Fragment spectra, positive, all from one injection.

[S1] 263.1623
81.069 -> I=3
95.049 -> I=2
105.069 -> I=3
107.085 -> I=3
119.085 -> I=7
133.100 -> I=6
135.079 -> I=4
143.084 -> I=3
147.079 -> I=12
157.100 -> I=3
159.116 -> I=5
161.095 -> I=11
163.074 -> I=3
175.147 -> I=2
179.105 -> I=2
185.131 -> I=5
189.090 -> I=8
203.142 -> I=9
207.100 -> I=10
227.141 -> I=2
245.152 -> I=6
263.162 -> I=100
Ion formula C16H23O3+; adduct and structure open. Elutes at 436 s.
Peak assignments: 81.069 = C6H9+; 95.049 = C6H7O+; 105.069 = C8H9+; 107.085 = C8H11+; 119.085 = C9H11+; 133.100 = C10H13+; 135.079 = C9H11O+; 143.084 = C11H11+; 147.079 = C10H11O+; 157.100 = C12H13+; 159.116 = C12H15+; 161.095 = C11H13O+; 163.074 = C10H11O2+; 175.147 = C13H19+ (loss of C3H4O3); 179.105 = C11H15O2+ (loss of C5H8O); 185.131 = C14H17+ (loss of C2H6O3); 189.090 = C12H13O2+ (loss of C4H10O); 203.142 = C14H19O+ (loss of C2H4O2); 207.100 = C12H15O3+ (loss of C4H8); 227.141 = C16H19O+ (loss of 2 H2O); 245.152 = C16H21O2+ (loss of H2O); 263.162 = C16H23O3+ (precursor)

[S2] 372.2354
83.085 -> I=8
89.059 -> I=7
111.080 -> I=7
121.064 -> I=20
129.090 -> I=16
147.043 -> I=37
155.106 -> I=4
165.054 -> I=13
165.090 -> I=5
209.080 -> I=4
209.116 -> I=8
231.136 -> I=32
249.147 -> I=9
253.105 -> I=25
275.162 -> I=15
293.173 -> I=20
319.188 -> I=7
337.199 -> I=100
Likely formula C19H30O6 ([M+NH4]+, ion C19H34NO6+). Class: Organooxygen compounds. Elutes at 436 s.
Peak assignments: 83.085 = C6H11+; 89.059 = C4H9O2+; 111.080 = C7H11O+; 121.064 = C8H9O+; 129.090 = C7H13O2+; 147.043 = C9H7O2+; 155.106 = C9H15O2+; 165.054 = C9H9O3+; 165.090 = C10H13O2+; 209.116 = C12H17O3+; 275.162 = C17H23O3+ (loss of C2H11NO3); 293.173 = C17H25O4+ (loss of C2H9NO2); 319.188 = C19H27O4+ (loss of 2 H2O + NH3); 337.199 = C19H29O5+ (loss of H2O + NH3)

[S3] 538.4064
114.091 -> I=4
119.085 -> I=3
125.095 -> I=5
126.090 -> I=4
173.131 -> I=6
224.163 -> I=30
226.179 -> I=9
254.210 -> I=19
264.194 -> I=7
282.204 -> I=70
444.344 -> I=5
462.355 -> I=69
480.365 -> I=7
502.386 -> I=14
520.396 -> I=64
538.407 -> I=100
Ion formula C31H56NO6+; adduct and structure open. Elutes at 437 s.
Peak assignments: 114.091 = C6H12NO+; 119.085 = C9H11+; 125.095 = C8H13O+; 126.090 = C7H12NO+; 173.131 = C13H17+; 224.163 = C13H22NO2+; 226.179 = C13H24NO2+; 254.210 = C15H28NO2+; 264.194 = C16H26NO2+; 282.204 = C16H28NO3+; 444.344 = C28H46NO3+ (loss of C3H10O3); 462.355 = C28H48NO4+ (loss of C3H8O2); 480.365 = C28H50NO5+ (loss of C3H6O); 502.386 = C31H52NO4+ (loss of 2 H2O); 520.396 = C31H54NO5+ (loss of H2O); 538.407 = C31H56NO6+ (precursor)

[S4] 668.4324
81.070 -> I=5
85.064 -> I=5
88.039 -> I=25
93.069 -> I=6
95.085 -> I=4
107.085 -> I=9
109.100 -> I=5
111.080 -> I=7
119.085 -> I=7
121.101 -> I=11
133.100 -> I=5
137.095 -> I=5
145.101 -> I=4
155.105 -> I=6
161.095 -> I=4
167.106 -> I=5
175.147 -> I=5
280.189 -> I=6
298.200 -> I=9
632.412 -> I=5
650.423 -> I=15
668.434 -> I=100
Ion formula C36H62NO10+; adduct and structure open. Elutes at 437 s.
Peak assignments: 81.070 = C6H9+; 85.064 = C5H9O+; 88.039 = C3H6NO2+; 93.069 = C7H9+; 95.085 = C7H11+; 107.085 = C8H11+; 109.100 = C8H13+; 111.080 = C7H11O+; 119.085 = C9H11+; 121.101 = C9H13+; 133.100 = C10H13+; 137.095 = C9H13O+; 145.101 = C11H13+; 155.105 = C9H15O2+; 161.095 = C11H13O+; 167.106 = C10H15O2+; 175.147 = C13H19+; 280.189 = C16H26NO3+; 298.200 = C16H28NO4+; 632.412 = C36H58NO8+ (loss of 2 H2O); 650.423 = C36H60NO9+ (loss of H2O); 668.434 = C36H62NO10+ (precursor)

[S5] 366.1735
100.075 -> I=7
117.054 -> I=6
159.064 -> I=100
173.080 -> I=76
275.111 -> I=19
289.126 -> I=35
Ion formula C15H28NO9+; adduct and structure open. Elutes at 437 s.
Peak assignments: 117.054 = C5H9O3+; 159.064 = C7H11O4+; 173.080 = C8H13O4+; 275.111 = C12H19O7+ (loss of C3H9NO2); 289.126 = C13H21O7+ (loss of C2H7NO2)

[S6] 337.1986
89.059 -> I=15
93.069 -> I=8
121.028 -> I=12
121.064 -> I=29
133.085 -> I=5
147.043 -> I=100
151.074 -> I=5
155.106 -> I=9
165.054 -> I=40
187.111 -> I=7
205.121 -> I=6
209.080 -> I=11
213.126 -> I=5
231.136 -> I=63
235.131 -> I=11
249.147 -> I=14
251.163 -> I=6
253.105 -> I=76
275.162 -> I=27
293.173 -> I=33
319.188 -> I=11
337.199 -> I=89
Best ion formula, uncertain: C19H29O5+. Elutes at 438 s.
Peak assignments: 93.069 = C7H9+; 121.028 = C7H5O2+; 121.064 = C8H9O+; 147.043 = C9H7O2+; 151.074 = C9H11O2+; 155.106 = C9H15O2+; 165.054 = C9H9O3+; 187.111 = C13H15O+; 205.121 = C13H17O2+; 209.080 = C11H13O4+; 231.136 = C15H19O2+; 235.131 = C14H19O3+; 249.147 = C15H21O3+ (loss of C4H8O2); 251.163 = C15H23O3+ (loss of C4H6O2); 253.105 = C13H17O5+ (loss of C6H12); 275.162 = C17H23O3+ (loss of C2H6O2); 293.173 = C17H25O4+ (loss of C2H4O); 319.188 = C19H27O4+ (loss of H2O); 337.199 = C19H29O5+ (precursor)

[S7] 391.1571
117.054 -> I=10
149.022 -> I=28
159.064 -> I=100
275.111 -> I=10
Level 4: C17H26O10 | [M+H]+. Elutes at 439 s.
Peak assignments: 117.054 = C5H9O3+; 149.022 = C8H5O3+; 159.064 = C7H11O4+; 275.111 = C12H19O7+

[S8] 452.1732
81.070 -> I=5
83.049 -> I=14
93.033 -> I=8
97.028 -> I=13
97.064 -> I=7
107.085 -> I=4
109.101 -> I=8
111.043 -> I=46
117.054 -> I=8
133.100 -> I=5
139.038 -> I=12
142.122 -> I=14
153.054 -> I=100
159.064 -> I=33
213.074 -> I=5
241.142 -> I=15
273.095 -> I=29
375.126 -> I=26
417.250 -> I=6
Ion formula C18H30NO12+; adduct and structure open. Elutes at 441 s.
Peak assignments: 81.070 = C6H9+; 83.049 = C5H7O+; 93.033 = C6H5O+; 97.028 = C5H5O2+; 97.064 = C6H9O+; 107.085 = C8H11+; 109.101 = C8H13+; 111.043 = C6H7O2+; 117.054 = C5H9O3+; 133.100 = C10H13+; 139.038 = C7H7O3+; 153.054 = C8H9O3+; 159.064 = C7H11O4+; 213.074 = C10H13O5+; 241.142 = C13H21O4+; 273.095 = C12H17O7+; 375.126 = C16H23O10+ (loss of C2H7NO2)

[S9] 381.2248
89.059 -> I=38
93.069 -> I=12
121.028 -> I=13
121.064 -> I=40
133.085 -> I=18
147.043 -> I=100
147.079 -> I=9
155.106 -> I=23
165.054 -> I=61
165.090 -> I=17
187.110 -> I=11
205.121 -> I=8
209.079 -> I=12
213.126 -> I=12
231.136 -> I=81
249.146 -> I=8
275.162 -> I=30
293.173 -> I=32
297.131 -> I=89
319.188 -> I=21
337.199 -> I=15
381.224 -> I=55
Ion formula C21H33O6+; adduct and structure open. Elutes at 443 s.
Peak assignments: 93.069 = C7H9+; 121.028 = C7H5O2+; 121.064 = C8H9O+; 147.043 = C9H7O2+; 147.079 = C10H11O+; 155.106 = C9H15O2+; 165.054 = C9H9O3+; 165.090 = C10H13O2+; 187.110 = C13H15O+; 205.121 = C13H17O2+; 209.079 = C11H13O4+; 231.136 = C15H19O2+; 249.146 = C15H21O3+; 275.162 = C17H23O3+; 293.173 = C17H25O4+ (loss of C4H8O2); 297.131 = C15H21O6+ (loss of C6H12); 319.188 = C19H27O4+ (loss of C2H6O2); 337.199 = C19H29O5+ (loss of C2H4O); 381.224 = C21H33O6+ (precursor)

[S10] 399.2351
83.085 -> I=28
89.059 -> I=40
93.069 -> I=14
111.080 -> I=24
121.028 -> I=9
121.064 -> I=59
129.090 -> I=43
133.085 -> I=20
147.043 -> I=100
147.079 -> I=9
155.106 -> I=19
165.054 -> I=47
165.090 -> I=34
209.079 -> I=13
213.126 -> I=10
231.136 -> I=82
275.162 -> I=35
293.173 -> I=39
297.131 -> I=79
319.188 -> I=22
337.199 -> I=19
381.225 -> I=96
Ion formula C21H35O7+; adduct and structure open. Class: Organooxygen compounds. Elutes at 443 s.
Peak assignments: 83.085 = C6H11+; 89.059 = C4H9O2+; 93.069 = C7H9+; 111.080 = C7H11O+; 121.028 = C7H5O2+; 121.064 = C8H9O+; 129.090 = C7H13O2+; 133.085 = C6H13O3+; 147.043 = C9H7O2+; 147.079 = C10H11O+; 155.106 = C9H15O2+; 165.054 = C9H9O3+; 165.090 = C10H13O2+; 209.079 = C11H13O4+; 213.126 = C15H17O+; 293.173 = C17H25O4+; 297.131 = C15H21O6+; 319.188 = C19H27O4+ (loss of C2H8O3); 337.199 = C19H29O5+ (loss of C2H6O2); 381.225 = C21H33O6+ (loss of H2O)

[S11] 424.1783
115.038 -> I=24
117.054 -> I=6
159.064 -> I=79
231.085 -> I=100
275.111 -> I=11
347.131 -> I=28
Likely formula C17H26O11 ([M+NH4]+, ion C17H30NO11+). Class: Carboxylic acids and derivatives. Elutes at 445 s.
Peak assignments: 115.038 = C5H7O3+; 117.054 = C5H9O3+; 159.064 = C7H11O4+; 231.085 = C10H15O6+; 275.111 = C12H19O7+; 347.131 = C15H23O9+ (loss of C2H7NO2)

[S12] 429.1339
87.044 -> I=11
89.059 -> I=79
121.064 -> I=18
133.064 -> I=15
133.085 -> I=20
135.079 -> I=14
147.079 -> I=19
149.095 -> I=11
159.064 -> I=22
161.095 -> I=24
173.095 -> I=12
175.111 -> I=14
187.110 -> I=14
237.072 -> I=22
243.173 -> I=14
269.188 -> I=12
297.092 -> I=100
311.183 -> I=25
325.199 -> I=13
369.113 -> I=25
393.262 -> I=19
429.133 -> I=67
Likely formula C17H26O11 ([M+Na]+, ion C17H26NaO11+). Class: Carboxylic acids and derivatives. Another ion of the same compound would help confirm this. Elutes at 446 s.
Peak assignments: 87.044 = C4H7O2+; 89.059 = C4H9O2+; 121.064 = C8H9O+; 133.064 = C9H9O+; 133.085 = C6H13O3+; 135.079 = C9H11O+; 147.079 = C10H11O+; 149.095 = C10H13O+; 159.064 = C7H11O4+; 161.095 = C11H13O+; 173.095 = C12H13O+; 175.111 = C12H15O+; 187.110 = C13H15O+; 237.072 = C10H14NaO5+; 297.092 = C12H18NaO7+; 369.113 = C15H22NaO9+ (loss of C2H4O2); 429.133 = C17H26NaO11+ (precursor)

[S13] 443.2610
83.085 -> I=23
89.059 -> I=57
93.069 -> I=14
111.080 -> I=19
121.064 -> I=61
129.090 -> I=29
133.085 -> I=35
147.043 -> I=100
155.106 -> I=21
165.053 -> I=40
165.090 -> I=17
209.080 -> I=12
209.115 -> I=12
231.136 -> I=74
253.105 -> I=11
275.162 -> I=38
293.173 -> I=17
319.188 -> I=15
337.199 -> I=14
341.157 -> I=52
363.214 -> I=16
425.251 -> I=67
Ion formula C23H39O8+; adduct and structure open. Class: Organooxygen compounds. Elutes at 448 s.
Peak assignments: 83.085 = C6H11+; 89.059 = C4H9O2+; 93.069 = C7H9+; 111.080 = C7H11O+; 121.064 = C8H9O+; 129.090 = C7H13O2+; 133.085 = C6H13O3+; 147.043 = C9H7O2+; 155.106 = C9H15O2+; 165.053 = C9H9O3+; 165.090 = C10H13O2+; 209.080 = C11H13O4+; 209.115 = C12H17O3+; 231.136 = C15H19O2+; 253.105 = C13H17O5+; 293.173 = C17H25O4+; 337.199 = C19H29O5+; 341.157 = C17H25O7+; 363.214 = C21H31O5+ (loss of C2H8O3); 425.251 = C23H37O7+ (loss of H2O)

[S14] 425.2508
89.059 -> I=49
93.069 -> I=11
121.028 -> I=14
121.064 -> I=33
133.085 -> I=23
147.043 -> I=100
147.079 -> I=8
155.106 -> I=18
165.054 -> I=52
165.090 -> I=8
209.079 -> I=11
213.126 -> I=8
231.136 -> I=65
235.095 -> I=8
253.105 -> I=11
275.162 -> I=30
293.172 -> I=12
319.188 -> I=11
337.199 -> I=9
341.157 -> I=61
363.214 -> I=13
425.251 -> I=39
Ion formula C23H37O7+; adduct and structure open. Elutes at 448 s.
Peak assignments: 89.059 = C4H9O2+; 93.069 = C7H9+; 121.028 = C7H5O2+; 121.064 = C8H9O+; 133.085 = C6H13O3+; 147.043 = C9H7O2+; 147.079 = C10H11O+; 155.106 = C9H15O2+; 165.054 = C9H9O3+; 165.090 = C10H13O2+; 209.079 = C11H13O4+; 213.126 = C15H17O+; 231.136 = C15H19O2+; 235.095 = C13H15O4+; 253.105 = C13H17O5+; 275.162 = C17H23O3+; 293.172 = C17H25O4+; 319.188 = C19H27O4+; 337.199 = C19H29O5+ (loss of C4H8O2); 341.157 = C17H25O7+ (loss of C6H12); 363.214 = C21H31O5+ (loss of C2H6O2); 425.251 = C23H37O7+ (precursor)

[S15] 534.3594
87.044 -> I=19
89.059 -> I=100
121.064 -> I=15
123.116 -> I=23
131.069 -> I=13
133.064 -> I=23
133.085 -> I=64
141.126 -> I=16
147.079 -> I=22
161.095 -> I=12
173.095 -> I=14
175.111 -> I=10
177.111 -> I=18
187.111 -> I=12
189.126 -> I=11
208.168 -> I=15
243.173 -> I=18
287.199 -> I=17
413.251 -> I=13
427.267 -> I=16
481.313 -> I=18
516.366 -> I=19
Likely formula C27H48O9 ([M+NH4]+, ion C27H52NO9+). Elutes at 450 s.
Peak assignments: 87.044 = C4H7O2+; 89.059 = C4H9O2+; 121.064 = C8H9O+; 123.116 = C9H15+; 131.069 = C6H11O3+; 133.064 = C9H9O+; 133.085 = C6H13O3+; 141.126 = C9H17O+; 147.079 = C10H11O+; 161.095 = C11H13O+; 173.095 = C12H13O+; 175.111 = C12H15O+; 177.111 = C8H17O4+; 187.111 = C13H15O+; 189.126 = C13H17O+; 208.168 = C13H22NO+; 243.173 = C17H23O+; 287.199 = C19H27O2+; 481.313 = C27H45O7+ (loss of 2 H2O + NH3)

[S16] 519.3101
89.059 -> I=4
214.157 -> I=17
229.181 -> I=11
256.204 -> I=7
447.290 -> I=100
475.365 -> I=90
Not annotated. Elutes at 450 s.

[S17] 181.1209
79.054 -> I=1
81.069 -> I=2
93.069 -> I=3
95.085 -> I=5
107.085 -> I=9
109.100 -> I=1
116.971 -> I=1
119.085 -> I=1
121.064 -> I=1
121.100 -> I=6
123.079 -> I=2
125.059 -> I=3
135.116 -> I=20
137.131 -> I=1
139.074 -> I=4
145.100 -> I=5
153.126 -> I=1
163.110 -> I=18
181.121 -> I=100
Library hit: Dihydroactinidiolide; C11H16O2; [M+H]+; CC1(C)CCCC2(C)OC(=O)C=C12. (Organoheterocyclic compounds > Benzofurans). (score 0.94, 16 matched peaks). Elutes at 453 s.
Peak assignments: 81.069 = C6H9+; 93.069 = C7H9+ (loss of C4H8O2); 95.085 = C7H11+ (loss of C4H6O2); 107.085 = C8H11+ (loss of C3H6O2); 109.100 = C8H13+ (loss of C3H4O2); 119.085 = C9H11+ (loss of C2H6O2); 121.100 = C9H13+ (loss of C2H4O2); 123.079 = C8H11O+ (loss of C3H6O); 125.059 = C7H9O2+ (loss of C4H8); 135.116 = C10H15+ (loss of CH2O2); 137.131 = C10H17+ (loss of CO2); 139.074 = C8H11O2+ (loss of C3H6); 145.100 = C11H13+ (loss of 2 H2O); 153.126 = C10H17O+ (loss of CO); 163.110 = C11H15O+ (loss of H2O); 181.121 = C11H17O2+ (precursor)

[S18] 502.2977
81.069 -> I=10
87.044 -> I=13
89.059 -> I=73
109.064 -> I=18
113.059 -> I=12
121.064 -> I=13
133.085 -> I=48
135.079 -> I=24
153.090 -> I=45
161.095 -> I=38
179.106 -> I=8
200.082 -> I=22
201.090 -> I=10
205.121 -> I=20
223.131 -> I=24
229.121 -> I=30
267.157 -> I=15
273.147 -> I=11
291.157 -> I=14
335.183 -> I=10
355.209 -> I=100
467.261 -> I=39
Likely formula C25H40O9 ([M+NH4]+, ion C25H44NO9+). Elutes at 453 s.
Peak assignments: 81.069 = C6H9+; 87.044 = C4H7O2+; 89.059 = C4H9O2+; 109.064 = C7H9O+; 113.059 = C6H9O2+; 121.064 = C8H9O+; 133.085 = C6H13O3+; 135.079 = C9H11O+; 153.090 = C9H13O2+; 161.095 = C11H13O+; 179.106 = C11H15O2+; 200.082 = C13H12O2+•; 201.090 = C13H13O2+; 205.121 = C13H17O2+; 223.131 = C13H19O3+; 229.121 = C15H17O2+; 267.157 = C15H23O4+; 273.147 = C17H21O3+; 355.209 = C19H31O6+; 467.261 = C25H39O8+ (loss of H2O + NH3)

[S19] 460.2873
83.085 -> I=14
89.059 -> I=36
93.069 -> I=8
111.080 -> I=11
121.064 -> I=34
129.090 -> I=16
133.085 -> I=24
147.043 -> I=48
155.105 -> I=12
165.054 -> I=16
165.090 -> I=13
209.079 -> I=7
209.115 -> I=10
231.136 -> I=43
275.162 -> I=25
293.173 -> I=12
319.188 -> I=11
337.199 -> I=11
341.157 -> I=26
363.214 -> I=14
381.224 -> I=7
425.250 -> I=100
Likely formula C23H38O8 ([M+NH4]+, ion C23H42NO8+). Class: Organooxygen compounds. Elutes at 453 s.
Peak assignments: 83.085 = C6H11+; 89.059 = C4H9O2+; 93.069 = C7H9+; 111.080 = C7H11O+; 121.064 = C8H9O+; 129.090 = C7H13O2+; 133.085 = C6H13O3+; 147.043 = C9H7O2+; 155.105 = C9H15O2+; 165.054 = C9H9O3+; 165.090 = C10H13O2+; 209.079 = C11H13O4+; 209.115 = C12H17O3+; 231.136 = C15H19O2+; 363.214 = C21H31O5+ (loss of C2H11NO3); 381.224 = C21H33O6+ (loss of C2H9NO2); 425.250 = C23H37O7+ (loss of H2O + NH3)

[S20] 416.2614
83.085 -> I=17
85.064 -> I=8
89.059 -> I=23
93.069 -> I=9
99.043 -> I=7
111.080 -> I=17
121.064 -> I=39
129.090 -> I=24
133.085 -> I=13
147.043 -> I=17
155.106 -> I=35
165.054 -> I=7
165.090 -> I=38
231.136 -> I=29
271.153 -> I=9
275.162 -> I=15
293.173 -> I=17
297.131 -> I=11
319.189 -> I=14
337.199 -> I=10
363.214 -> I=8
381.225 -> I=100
Likely formula C21H34O7 ([M+NH4]+, ion C21H38NO7+). Class: Organooxygen compounds. Elutes at 454 s.
Peak assignments: 83.085 = C6H11+; 85.064 = C5H9O+; 89.059 = C4H9O2+; 93.069 = C7H9+; 99.043 = C5H7O2+; 111.080 = C7H11O+; 121.064 = C8H9O+; 129.090 = C7H13O2+; 133.085 = C6H13O3+; 147.043 = C9H7O2+; 155.106 = C9H15O2+; 165.054 = C9H9O3+; 165.090 = C10H13O2+; 271.153 = C14H23O5+; 319.189 = C19H27O4+ (loss of C2H11NO3); 337.199 = C19H29O5+ (loss of C2H9NO2); 363.214 = C21H31O5+ (loss of 2 H2O + NH3); 381.225 = C21H33O6+ (loss of H2O + NH3)

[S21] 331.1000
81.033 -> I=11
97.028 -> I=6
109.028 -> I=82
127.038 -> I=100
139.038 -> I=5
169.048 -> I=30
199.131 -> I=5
Ion formula C14H19O9+; adduct and structure open. Class: Carboxylic acids and derivatives. Elutes at 454 s.
Peak assignments: 81.033 = C5H5O+; 97.028 = C5H5O2+; 109.028 = C6H5O2+; 127.038 = C6H7O3+; 139.038 = C7H7O3+; 169.048 = C8H9O4+; 199.131 = C11H19O3+
Ranked candidates for C14H20O10 [M+H-H2O]+: CC(=O)OCC1OC(O)C(OC(C)=O)C(OC(C)=O)C1OC(C)=O, p=0.18; not listed, p=0.82

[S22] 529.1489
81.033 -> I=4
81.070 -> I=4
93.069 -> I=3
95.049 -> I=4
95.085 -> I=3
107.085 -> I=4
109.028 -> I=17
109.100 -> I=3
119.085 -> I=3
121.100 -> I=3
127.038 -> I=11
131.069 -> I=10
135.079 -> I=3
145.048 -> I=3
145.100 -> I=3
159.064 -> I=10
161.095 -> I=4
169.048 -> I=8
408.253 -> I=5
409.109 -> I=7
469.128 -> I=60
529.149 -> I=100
Likely formula C21H30O14 ([M+Na]+, ion C21H30NaO14+). Elutes at 455 s.
Peak assignments: 81.033 = C5H5O+; 81.070 = C6H9+; 93.069 = C7H9+; 95.049 = C6H7O+; 95.085 = C7H11+; 107.085 = C8H11+; 109.028 = C6H5O2+; 109.100 = C8H13+; 119.085 = C9H11+; 121.100 = C9H13+; 127.038 = C6H7O3+; 131.069 = C6H11O3+; 135.079 = C9H11O+; 145.048 = C6H9O4+; 145.100 = C11H13+; 159.064 = C7H11O4+; 161.095 = C11H13O+; 169.048 = C8H9O4+; 409.109 = C17H22NaO10+; 469.128 = C19H26NaO12+ (loss of C2H4O2); 529.149 = C21H30NaO14+ (precursor)
Ranked candidates for C21H30O14 [M+Na]+: CC(=O)OCC(COC(C)=O)OC1OC(COC(C)=O)C(OC(C)=O)C(OC(C)=O)C1OC(C)=O, p=0.17; CC(=O)OCC(COC1OC(COC(C)=O)C(OC(C)=O)C(OC(C)=O)C1OC(C)=O)OC(C)=O, p=0.11; COC1OC(C(OC(C)=O)C(COC(C)=O)OC(C)=O)C(OC(C)=O)C(OC(C)=O)C1OC(C)=O, p=0.10; Perseitol Heptaacetate, CC(=O)OCC(OC(C)=O)C(OC(C)=O)C(OC(C)=O)C(OC(C)=O)C(COC(C)=O)OC(C)=O, p=0.05; not listed, p=0.57

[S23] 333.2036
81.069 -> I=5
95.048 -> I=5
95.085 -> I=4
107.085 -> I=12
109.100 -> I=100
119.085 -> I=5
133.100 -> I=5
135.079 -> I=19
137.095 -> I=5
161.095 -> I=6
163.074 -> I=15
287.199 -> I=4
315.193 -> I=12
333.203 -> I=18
Ion formula C20H29O4+; adduct and structure open. Elutes at 455 s.
Peak assignments: 81.069 = C6H9+; 95.048 = C6H7O+; 95.085 = C7H11+; 107.085 = C8H11+; 109.100 = C8H13+; 119.085 = C9H11+; 133.100 = C10H13+; 135.079 = C9H11O+; 137.095 = C9H13O+; 161.095 = C11H13O+; 163.074 = C10H11O2+; 287.199 = C19H27O2+ (loss of CH2O2); 315.193 = C20H27O3+ (loss of H2O); 333.203 = C20H29O4+ (precursor)

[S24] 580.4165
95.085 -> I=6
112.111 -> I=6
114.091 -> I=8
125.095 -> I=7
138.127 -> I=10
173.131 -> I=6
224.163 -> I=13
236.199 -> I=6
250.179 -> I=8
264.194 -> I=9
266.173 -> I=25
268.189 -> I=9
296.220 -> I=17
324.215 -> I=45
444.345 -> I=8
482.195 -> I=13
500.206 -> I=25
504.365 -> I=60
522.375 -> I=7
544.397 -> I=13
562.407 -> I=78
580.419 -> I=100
Best ion formula, uncertain: C33H58NO7+. Elutes at 458 s.
Peak assignments: 95.085 = C7H11+; 112.111 = C7H14N+; 114.091 = C6H12NO+; 125.095 = C8H13O+; 138.127 = C9H16N+; 173.131 = C13H17+; 224.163 = C13H22NO2+; 236.199 = C15H26NO+; 250.179 = C15H24NO2+; 264.194 = C16H26NO2+; 266.173 = C15H24NO3+; 268.189 = C15H26NO3+; 296.220 = C17H30NO3+; 324.215 = C18H30NO4+; 444.345 = C28H46NO3+; 504.365 = C30H50NO5+ (loss of C3H8O2); 522.375 = C30H52NO6+ (loss of C3H6O); 544.397 = C33H54NO5+ (loss of 2 H2O); 562.407 = C33H56NO6+ (loss of H2O); 580.419 = C33H58NO7+ (precursor)

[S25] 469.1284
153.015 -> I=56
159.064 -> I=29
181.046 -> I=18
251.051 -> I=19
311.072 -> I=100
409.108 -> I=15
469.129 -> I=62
Likely formula C19H26O12 ([M+Na]+, ion C19H26NaO12+). Class: Carboxylic acids and derivatives. Elutes at 459 s.
Peak assignments: 153.015 = C5H6NaO4+; 159.064 = C7H11O4+; 181.046 = C7H10NaO4+; 251.051 = C10H12NaO6+; 311.072 = C12H16NaO8+; 409.108 = C17H22NaO10+ (loss of C2H4O2); 469.129 = C19H26NaO12+ (precursor)

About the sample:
Source given for the study: environmental samples
Mass spectrometer: Q Exactive
Study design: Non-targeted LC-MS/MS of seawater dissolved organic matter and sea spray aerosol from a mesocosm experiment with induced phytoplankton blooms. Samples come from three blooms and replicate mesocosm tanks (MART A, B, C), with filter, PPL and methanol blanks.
Material: sea spray aerosol
Bloom: 3
Setting: BEAST 2018 mesocosm experiment
Study: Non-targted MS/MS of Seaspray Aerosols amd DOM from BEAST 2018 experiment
Keywords: DOM, Seaspray, Aerosol
